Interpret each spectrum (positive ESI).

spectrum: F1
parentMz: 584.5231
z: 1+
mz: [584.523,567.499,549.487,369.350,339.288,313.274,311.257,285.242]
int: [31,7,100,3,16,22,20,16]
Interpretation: DG 32:1, C35H66O5, [M+NH4]+; diacylglycerol by its class-specific fragments. RT = 449 s.
Peaks: 584.523 precursor | 567.499 C35H67O5+ loss of NH3 | 549.487 C35H65O4+ loss of H2O + NH3 | 339.288 C21H39O3+ | 313.274 C19H37O3+ | 285.242 C17H33O3+

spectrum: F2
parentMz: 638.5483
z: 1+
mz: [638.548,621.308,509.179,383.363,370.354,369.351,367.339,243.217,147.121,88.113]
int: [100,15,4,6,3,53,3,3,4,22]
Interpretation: Ion formula C42H72NO3+; adduct and structure open. RT = 454 s.
Peaks: 638.548 precursor | 369.351 C27H45+ | 367.339 C27H43+

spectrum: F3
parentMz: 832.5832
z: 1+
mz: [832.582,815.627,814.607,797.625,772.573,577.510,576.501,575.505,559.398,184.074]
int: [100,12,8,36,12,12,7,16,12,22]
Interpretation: PC 40:7, C48H82NO8P, [M+H]+; phosphatidylcholine by its class-specific fragments. RT = 455 s.
Peaks: 832.582 precursor | 576.501 C36H66NO4+ | 575.505 C37H67O4+ | 184.074 C5H15NO4P+

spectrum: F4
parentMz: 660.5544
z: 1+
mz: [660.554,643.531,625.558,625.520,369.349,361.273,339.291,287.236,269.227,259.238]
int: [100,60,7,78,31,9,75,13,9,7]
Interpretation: diacylglycerol; DG 38:5; C41H70O5; [M+NH4]+. RT = 462 s.
Peaks: 660.554 precursor | 643.531 C41H71O5+ loss of NH3 | 625.520 C41H69O4+ loss of H2O + NH3 | 361.273 C23H37O3+ | 339.291 C21H39O3+ | 287.236 C20H31O+ | 269.227 C20H29+

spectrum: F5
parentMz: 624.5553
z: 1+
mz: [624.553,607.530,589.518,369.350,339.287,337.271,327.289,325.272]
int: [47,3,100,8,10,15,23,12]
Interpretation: C38H74NO5+; most likely C38H70O5 as [M+NH4]+. No structure assigned. Class: Glycerolipids. RT = 472 s.
Peaks: 624.553 precursor | 589.518 C38H69O4+ loss of H2O + NH3 | 327.289 C20H39O3+

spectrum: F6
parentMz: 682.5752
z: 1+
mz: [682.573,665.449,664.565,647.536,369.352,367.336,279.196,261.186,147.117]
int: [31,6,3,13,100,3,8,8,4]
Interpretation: C44H76NO4+; most likely C44H72O4 as [M+NH4]+. No structure assigned. RT = 490 s.
Peaks: 682.573 precursor | 369.352 C27H45+ | 279.196 C17H27O3+ | 261.186 C17H25O2+

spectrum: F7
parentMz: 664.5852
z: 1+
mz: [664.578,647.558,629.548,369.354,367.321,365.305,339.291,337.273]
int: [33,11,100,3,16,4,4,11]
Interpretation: C41H78NO5+; most likely C41H74O5 as [M+NH4]+. No structure assigned. RT = 493 s.
Peaks: 629.548 C41H73O4+ loss of H2O + NH3 | 367.321 C23H43O3+ | 337.273 C21H37O3+

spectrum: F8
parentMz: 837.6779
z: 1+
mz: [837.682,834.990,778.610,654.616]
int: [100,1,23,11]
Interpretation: [M+Na]+ of SM 42:1;O2, C47H95N2O6P. RT = 498 s.
Peaks: 837.682 precursor | 778.610 C44H86NNaO6P+ loss of C3H9N

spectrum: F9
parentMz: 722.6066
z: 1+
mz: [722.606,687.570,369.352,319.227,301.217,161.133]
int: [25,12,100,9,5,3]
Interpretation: Ion formula C47H80NO4+; adduct and structure open. RT = 515 s.
Peaks: 722.606 precursor | 687.570 C47H75O3+ loss of H2O + NH3 | 369.352 C27H45+ | 319.227 C20H31O3+ | 301.217 C20H29O2+

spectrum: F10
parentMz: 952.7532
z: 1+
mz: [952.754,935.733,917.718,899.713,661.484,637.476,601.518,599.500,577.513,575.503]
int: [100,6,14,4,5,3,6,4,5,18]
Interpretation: Ion formula C57H103NNaO8+; adduct and structure open. Another ion of the same compound would help confirm this. RT = 515 s.
Peaks: 952.754 precursor | 935.733 C57H100NaO8+ loss of NH3 | 599.500 C37H68NaO4+

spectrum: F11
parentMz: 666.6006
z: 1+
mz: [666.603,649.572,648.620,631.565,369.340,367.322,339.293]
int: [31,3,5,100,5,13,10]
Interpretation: C41H80NO5+; most likely C41H76O5 as [M+NH4]+. No structure assigned. Class: Glycerolipids. RT = 516 s.
Peaks: 666.603 precursor | 631.565 C41H75O4+ loss of H2O + NH3 | 367.322 C23H43O3+ | 339.293 C24H37N+•

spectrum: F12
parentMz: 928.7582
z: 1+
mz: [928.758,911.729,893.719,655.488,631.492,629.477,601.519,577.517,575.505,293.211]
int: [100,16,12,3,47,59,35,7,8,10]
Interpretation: Ion formula C55H103NNaO8+; adduct and structure open. Another ion of the same compound would help confirm this. RT = 530 s.
Peaks: 928.758 precursor | 911.729 C55H100NaO8+ loss of NH3 | 629.477 C37H66NaO6+ | 577.517 C35H70NaO4+

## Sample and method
Sample origin: Rattus norvegicus
Run details: feeding state: Fed; treatment: ad libitum feeding; material: plasma; genotype: low capacity runner; method: reversed phase LC-QTOF; time: 52 weeks of diet
Title: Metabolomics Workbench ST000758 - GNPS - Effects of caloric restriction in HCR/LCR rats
